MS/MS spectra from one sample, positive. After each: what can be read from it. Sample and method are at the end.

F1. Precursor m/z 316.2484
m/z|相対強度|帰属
60.9927|4|CHO3+
71.0496|5|C4H7O+
81.0702|8|C6H9+
93.0698|9|C7H9+
95.0856|100|C7H11+
97.0647|12|C6H9O+
105.0700|5|C8H9+
106.0736|5|
107.0496|5|C7H7O+
109.1012|6|C8H13+
109.9720|6|
113.0960|7|C7H13O+
122.0597|5|C7H8NO+
131.0853|7|C10H11+
138.0914|20|C8H12NO+
144.1385|11|C8H18NO+
149.0962|6|C10H13O+
160.1201|6|
170.1172|12|C9H16NO2+
181.9063|6|
186.1493|11|C10H20NO2+
188.1283|89|C9H18NO3+
213.2050|7|
298.1889|10|
298.2374|13|C17H32NO3+
316.2503|7|C17H34NO4+ (precursor)
Best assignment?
The ion is C17H34NO4+. tR 4.3 min.

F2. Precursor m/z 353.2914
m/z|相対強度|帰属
67.0542|1|
69.0703|3|C5H9+
71.0608|3|C3H7N2+
79.0546|1|
81.0702|2|C6H9+
88.0872|1|C3H10N3+
89.0303|1|
93.0700|2|C7H9+
95.0490|1|C6H7O+
95.0858|2|C7H11+
96.0810|1|C6H10N+
97.0646|2|C6H9O+
107.0857|1|
109.0648|1|
109.1010|1|C8H13+
114.0912|3|C6H12NO+
117.0698|1|C9H9+
119.9194|1|
124.1118|1|C8H14N+
128.1072|2|C7H14NO+
135.1167|2|C10H15+
140.1423|1|
152.1436|16|C10H18N+
153.1272|7|C10H17O+
165.1268|1|C11H17O+
170.1543|15|C10H20NO+
195.1491|2|C11H19N2O+
212.1757|8|C11H22N3O+
248.1998|2|
265.2277|9|C16H29N2O+
266.2115|24|C16H28NO2+
291.2068|2|
308.2330|5|C17H30N3O2+
336.2660|2|
353.2913|100|C19H37N4O2+ (precursor)
Annotation?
The ion is C19H37N4O2+. tR 4.2 min.

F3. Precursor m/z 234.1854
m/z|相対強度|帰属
94.0655|4|C6H8N+
105.0700|100|C8H9+
174.1358|5|
234.1852|49|C15H24NO+ (precursor)
Annotation?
The ion is C15H24NO+. tR 3.9 min.

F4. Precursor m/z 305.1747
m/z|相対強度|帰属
54.0603|2|
66.0008|2|
66.9425|2|
83.0491|2|
85.0654|2|
89.1104|2|
93.0697|3|
95.0861|2|
97.0650|4|
105.0699|2|
107.0857|3|
109.0647|4|C7H9O+
109.1015|3|
119.0857|3|
123.0807|10|C8H11O+
133.1013|2|
135.0804|4|
137.0593|2|
143.0860|2|
147.0805|2|
151.0755|100|C9H11O2+
161.0967|4|
175.1121|4|C12H15O+
189.1272|16|C13H17O+
190.1346|12|C13H18O+•
193.1225|3|
207.1382|36|C13H19O2+
208.1440|3|
221.1179|3|
259.1711|3|
277.1821|5|
287.1328|2|
287.1644|10|C18H23O3+
287.1949|3|
305.1743|46|C18H25O4+ (precursor)
What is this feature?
The ion is C18H25O4+. tR 4.0 min.

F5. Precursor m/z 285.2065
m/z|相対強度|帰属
55.0547|10|C4H7+
67.0546|16|C5H7+
69.0704|12|C5H9+
71.0495|48|C4H7O+
79.0544|12|C6H7+
81.0701|31|C6H9+
83.0858|19|C6H11+
91.0543|11|C7H7+
93.0700|23|C7H9+
95.0857|22|C7H11+
97.1014|16|C7H13+
99.0806|24|C6H11O+
107.0856|24|C8H11+
109.1012|11|C8H13+
111.0805|16|C7H11O+
113.0963|85|C7H13O+
119.0854|18|C9H11+
121.1011|14|
123.0806|20|C8H11O+
125.0962|18|C8H13O+
133.1016|17|C10H13+
135.1170|20|C10H15+
137.0960|10|C9H13O+
141.0910|45|C8H13O2+
145.1015|16|C11H13+
147.1167|12|C11H15+
151.1120|10|C10H15O+
153.1273|10|C10H17O+
159.1173|10|
161.1326|14|
163.1120|22|
179.1433|11|C12H19O+
189.1126|14|C9H17O4+
231.1757|11|
249.1846|75|C16H25O2+
267.1961|100|C16H27O3+
Best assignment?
Likely formula C16H28O4 ([M+H]+, ion C16H29O4+). tR 4.1 min.

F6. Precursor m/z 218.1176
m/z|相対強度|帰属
71.0496|3|
95.9323|2|
117.8724|2|
118.0651|2|
130.0655|11|C9H8N+
145.0520|2|
158.0593|2|
158.0969|4|C11H12N+
172.1119|4|C12H14N+
200.1070|100|C13H14NO+
218.1176|25|C13H16NO2+ (precursor)
Identity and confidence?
Likely formula C13H15NO2 ([M+H]+, ion C13H16NO2+). tR 3.8 min.
Candidates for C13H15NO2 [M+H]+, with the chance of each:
4-(1H-indol-3-yl)-3-methylbutanoic acid, CC(CC(=O)O)Cc1c[nH]c2ccccc12 0.15
1-hydroxy-1-(1H-indol-3-yl)-3-methylbutan-2-one, CC(C)C(=O)C(O)c1c[nH]c2ccccc12 0.11
something else 0.74

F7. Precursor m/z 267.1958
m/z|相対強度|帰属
55.0548|21|C4H7+
57.0340|11|C3H5O+
67.0547|26|C5H7+
69.0703|11|C5H9+
71.0494|54|C4H7O+
79.0544|23|C6H7+
81.0701|41|C6H9+
83.0858|27|C6H11+
85.0650|12|C5H9O+
91.0543|15|C7H7+
93.0700|22|C7H9+
95.0856|27|C7H11+
97.1012|31|C7H13+
99.0804|14|C6H11O+
105.0700|13|C8H9+
107.0855|22|C8H11+
109.0648|9|C7H9O+
109.1015|15|C8H13+
111.0807|10|C7H11O+
113.0962|10|
119.0855|17|C9H11+
121.1013|24|
123.0806|35|C8H11O+
125.0961|30|C8H13O+
133.1017|22|C10H13+
135.1170|13|C10H15+
137.0964|24|C9H13O+
139.1116|11|
141.0909|10|
145.1011|15|C11H13+
151.1115|9|C10H15O+
157.1013|9|
163.1114|19|C11H15O+
231.1741|11|
249.1850|74|C16H25O2+
267.1957|100|C16H27O3+ (precursor)
What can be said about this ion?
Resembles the [M+H-H2O]+ spectrum of FA 18:3;O2 (m/z 293.2111); the precursor differs by -C2H2. That gives C16H27O3+. The link is tentative. Possibly an in-source product of F5. tR 4.1 min.

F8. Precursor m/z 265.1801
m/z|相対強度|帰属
67.0546|12|C5H7+
69.0702|7|C5H9+
71.0496|6|C4H7O+
79.0545|9|C6H7+
81.0701|22|C6H9+
91.0544|6|C7H7+
93.0699|11|C7H9+
95.0491|9|C6H7O+
95.0856|18|C7H11+
99.0804|8|C6H11O+
105.0697|6|C8H9+
107.0854|8|C8H11+
109.0648|9|C7H9O+
109.1012|7|C8H13+
111.0806|8|C7H11O+
117.0701|6|C9H9+
119.0857|9|C9H11+
121.1015|6|
123.0807|15|C8H11O+
127.0753|8|C7H11O2+
131.0855|12|C10H11+
133.1013|6|C10H13+
135.0807|8|C9H11O+
135.1167|7|C10H15+
137.0598|7|C8H9O2+
137.0958|9|C9H13O+
145.1013|10|C11H13+
149.0962|10|C10H13O+
151.1122|10|C10H15O+
163.1119|10|C11H15O+
177.1273|7|C12H17O+
201.1641|5|C15H21+
229.1592|7|C16H21O+
247.1320|5|
247.1686|17|C16H23O2+
265.1800|100|C16H25O3+ (precursor)
What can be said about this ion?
The ion is C16H25O3+. tR 4.1 min.

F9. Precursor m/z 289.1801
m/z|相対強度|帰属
81.0701|17|C6H9+
90.9767|7|
95.0493|17|C6H7O+
107.0858|10|C8H11+
109.0649|100|C7H9O+
109.1013|42|C8H13+
119.0856|28|C9H11+
123.0804|11|C8H11O+
131.0858|7|C10H11+
133.1016|9|C10H13+
135.0806|19|C9H11O+
137.0598|35|C8H9O2+
137.0963|32|C9H13O+
145.1012|13|C11H13+
147.0806|10|C10H11O+
149.0964|8|C10H13O+
151.0756|31|C9H11O2+
159.0807|7|C11H11O+
161.0961|15|C11H13O+
163.1118|8|C11H15O+
171.1173|8|C13H15+
173.0964|29|C12H13O+
179.1068|7|C11H15O2+
187.1117|12|C13H15O+
189.0912|10|C12H13O2+
189.1281|7|C13H17O+
191.1064|10|C12H15O2+
203.1062|8|C13H15O2+
205.1223|10|C13H17O2+
213.1278|13|C15H17O+
215.1069|28|C14H15O2+
229.1590|18|C16H21O+
233.1175|62|C14H17O3+
253.1591|7|C18H21O+
271.1696|31|C18H23O2+
289.1800|92|C18H25O3+ (precursor)
Annotation?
The ion is C18H25O3+. tR 4.0 min.

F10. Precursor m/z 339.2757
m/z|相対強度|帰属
57.0340|5|C3H5O+
67.0550|6|C5H7+
71.0493|7|C4H7O+
79.0543|5|C6H7+
81.0701|8|C6H9+
93.0699|8|C7H9+
95.0857|9|C7H11+
107.0855|7|C8H11+
109.1010|4|C8H13+
121.1011|6|
123.0800|4|C8H11O+
131.0853|4|C10H11+
133.1015|5|C10H13+
152.1434|36|C10H18N+
153.1276|10|C10H17O+
159.1177|5|C12H15+
170.1538|16|C10H20NO+
212.1749|5|C11H22N3O+
219.1783|5|
226.1915|8|C12H24N3O+
247.1690|5|
248.2010|9|C16H26NO+
265.1808|8|
265.2275|37|C16H29N2O+
266.2116|31|C16H28NO2+
291.2068|6|
308.2338|5|C17H30N3O2+
322.2501|9|
339.2761|100|C18H35N4O2+ (precursor)
Annotation?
Tentative composition C18H35N4O2+. tR 4.2 min.

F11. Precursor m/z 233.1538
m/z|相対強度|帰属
67.0546|4|C5H7+
79.0545|14|C6H7+
81.0702|4|C6H9+
91.0541|5|C7H7+
93.0700|5|C7H9+
95.0490|3|C6H7O+
95.0856|6|C7H11+
105.0703|8|C8H9+
107.0493|22|C7H7O+
107.0857|6|C8H11+
111.0806|3|C7H11O+
117.0699|6|C9H9+
119.0855|8|C9H11+
121.1016|4|
131.0858|8|C10H11+
133.0647|4|C9H9O+
133.1009|4|C10H13+
135.0805|4|C9H11O+
145.1012|9|C11H13+
147.1169|7|C11H15+
149.0962|5|C10H13O+
149.1326|4|C11H17+
159.0807|4|C11H11O+
159.1166|5|C12H15+
169.1015|5|C13H13+
171.1172|4|C13H15+
173.0963|5|C12H13O+
173.1330|16|C13H17+
175.1118|6|C12H15O+
187.1126|5|C13H15O+
187.1485|5|C14H19+
191.1431|42|C13H19O+
197.1329|6|C15H17+
215.1064|4|
215.1429|9|C15H19O+
233.1538|100|C15H21O2+ (precursor)
Identity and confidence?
The ion is C15H21O2+. tR 4.2 min.

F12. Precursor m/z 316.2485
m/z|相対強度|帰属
67.0546|5|C5H7+
70.8944|3|
71.0496|8|C4H7O+
81.0702|7|C6H9+
93.0699|4|
95.0855|16|C7H11+
102.0915|20|C5H12NO+
116.1069|8|C6H14NO+
125.0965|5|C8H13O+
130.1227|100|C7H16NO+
134.0648|4|
144.1382|4|C8H18NO+
184.1331|22|C10H18NO2+
202.1441|10|C10H20NO3+
208.2645|4|
281.2104|17|C17H29O3+
316.2501|8|C17H34NO4+ (precursor)
What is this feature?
Tentative composition C17H34NO4+. tR 3.9 min.

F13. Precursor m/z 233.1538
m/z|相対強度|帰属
75.0398|4|
79.0545|8|C6H7+
105.0703|6|C8H9+
107.0491|10|C7H7O+
117.0694|4|C9H9+
119.0859|5|C9H11+
121.0653|6|C8H9O+
121.1006|4|
131.0856|7|C10H11+
133.0645|7|C9H9O+
133.1013|6|C10H13+
143.0855|5|C11H11+
145.1012|13|C11H13+
147.0799|6|C10H11O+
149.0958|4|C10H13O+
152.8413|4|
156.1004|4|
159.1170|6|C12H15+
169.1017|7|C13H13+
173.0966|9|C12H13O+
173.1318|8|C13H17+
175.1115|6|C12H15O+
187.1116|6|C13H15O+
189.1275|4|C13H17O+
191.1429|8|C13H19O+
215.1415|5|
233.1534|100|C15H21O2+ (precursor)
What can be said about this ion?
The ion is C15H21O2+. tR 3.8 min.

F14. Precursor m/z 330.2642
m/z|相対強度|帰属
56.0500|2|
57.0702|2|
67.0545|3|
69.0702|2|
71.0494|2|
79.0548|2|
81.0700|11|C6H9+
85.0650|2|
91.0545|1|
93.0699|2|
95.0856|6|C7H11+
98.0964|3|
99.0804|8|C6H11O+
105.0698|1|
107.0855|2|
109.1015|2|
114.1278|5|C7H16N+
116.1070|100|C6H14NO+
121.1012|2|
128.1434|2|
130.1227|31|C7H16NO+
135.1164|2|
166.1597|1|
194.1541|27|
210.1847|4|C13H24NO+
212.1645|30|C12H22NO2+
226.1807|2|
228.1960|4|
230.1750|20|C12H24NO3+
244.1460|1|
272.1332|2|
277.2165|4|C18H29O2+
294.2433|2|
295.2268|24|C18H31O3+
312.2533|7|C18H34NO3+
330.2657|7|C18H36NO4+ (precursor)
What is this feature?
The ion is C18H36NO4+. tR 4.1 min.

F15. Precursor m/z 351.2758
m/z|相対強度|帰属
58.9196|2|
67.0547|2|C5H7+
69.0702|3|C5H9+
71.0495|2|C4H7O+
71.0608|4|C3H7N2+
79.0546|3|C6H7+
81.0702|5|C6H9+
93.0697|3|C7H9+
95.0856|3|C7H11+
97.0647|3|C6H9O+
105.0702|2|C8H9+
107.0491|2|C7H7O+
109.0651|4|C7H9O+
114.0911|3|C6H12NO+
117.0699|3|C9H9+
119.0854|2|C9H11+
121.1014|2|
122.0968|2|C8H12N+
131.0859|3|C10H11+
135.0809|3|C9H11O+
150.1277|12|C10H16N+
151.1114|10|C10H15O+
157.1001|2|
161.0957|2|C11H13O+
168.1387|11|C10H18NO+
210.1617|4|
246.1859|2|C16H24NO+
263.2121|9|C16H27N2O+
264.1957|17|C16H26NO2+
289.1935|2|
300.3179|2|
306.2180|7|C17H28N3O2+
315.1907|2|
333.2044|3|
334.2491|2|C19H32N3O2+
351.2756|100|C19H35N4O2+ (precursor)
Identity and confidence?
The ion is best explained as C19H35N4O2+. tR 4.0 min.

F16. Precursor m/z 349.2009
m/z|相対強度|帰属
57.0340|9|C3H5O+
67.0547|8|C5H7+
71.0495|9|C4H7O+
79.0546|17|C6H7+
81.0701|26|C6H9+
83.0492|10|C5H7O+
91.0544|14|C7H7+
93.0699|8|C7H9+
95.0494|8|C6H7O+
95.0856|9|C7H11+
105.0698|9|C8H9+
107.0490|23|C7H7O+
107.0854|7|C8H11+
109.0648|33|C7H9O+
111.0807|7|C7H11O+
113.0596|7|C6H9O2+
117.0700|9|C9H9+
119.0855|9|C9H11+
121.0650|16|C8H9O+
123.0805|11|C8H11O+
129.0697|7|C10H9+
131.0856|10|C10H11+
133.1018|11|C10H13+
135.0804|12|C9H11O+
143.0854|8|C11H11+
145.1011|12|C11H13+
147.0802|11|C10H11O+
149.0590|7|C9H9O2+
159.0806|7|C11H11O+
161.0964|15|C11H13O+
163.1123|7|C11H15O+
175.1120|7|C12H15O+
181.1013|7|C14H13+
313.1800|13|C20H25O3+
331.1891|10|
349.1991|100|C20H29O5+ (precursor)
What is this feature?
The ion is C20H29O5+. tR 4.0 min.

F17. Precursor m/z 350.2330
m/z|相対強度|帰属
70.0653|3|
71.0494|13|C4H7O+
81.0704|5|C6H9+
88.0758|100|C4H10NO+
91.0543|3|
93.0700|5|C7H9+
95.0493|3|
96.0808|9|C6H10N+
98.0602|2|
107.0492|3|
107.0859|3|
109.0650|7|C7H9O+
110.0605|2|
111.0801|4|C7H11O+
112.0757|3|
119.0856|2|
121.0652|2|
124.0755|2|
128.1070|22|C7H14NO+
131.0852|4|
135.0797|2|
136.0757|7|C8H10NO+
149.0960|7|C10H13O+
150.1278|7|C10H16N+
151.0754|2|
151.1104|2|
168.1384|3|
170.0106|2|
173.0964|3|
190.1229|11|C12H16NO+
191.1066|4|C12H15O2+
208.1339|14|C12H18NO2+
226.1436|32|C12H20NO3+
248.0902|2|
288.8642|2|
320.3009|2|
Best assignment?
Tentative composition C20H32NO4+. tR 4.1 min.

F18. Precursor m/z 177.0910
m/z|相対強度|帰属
55.0184|5|C3H3O+
67.0546|4|C5H7+
79.0545|8|C6H7+
81.0336|2|
81.0703|6|C6H9+
83.0494|3|
91.0543|13|C7H7+
93.0700|15|C7H9+
95.0493|6|C6H7O+
95.0857|2|
103.0542|1|
105.0699|7|C8H9+
107.0492|6|C7H7O+
107.0853|8|C8H11+
115.0546|2|
116.0625|2|
117.0699|100|C9H9+
119.0858|2|
121.0649|4|C8H9O+
121.1011|6|
125.0411|1|
129.0695|3|
131.0856|54|C10H11+
133.0649|19|C9H9O+
133.1015|4|
135.0803|18|C9H11O+
135.1171|3|
145.0291|2|
147.0808|2|
149.0593|2|
149.0961|30|C10H13O+
149.1325|3|
149.1549|1|
159.0806|31|C11H11O+
159.1169|9|
177.0911|68|C11H13O2+ (precursor)
Annotation?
The ion is C11H13O2+. tR 3.8 min.

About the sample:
Source given for the study: environmental samples
Mass spectrometer: Q Exactive
Method: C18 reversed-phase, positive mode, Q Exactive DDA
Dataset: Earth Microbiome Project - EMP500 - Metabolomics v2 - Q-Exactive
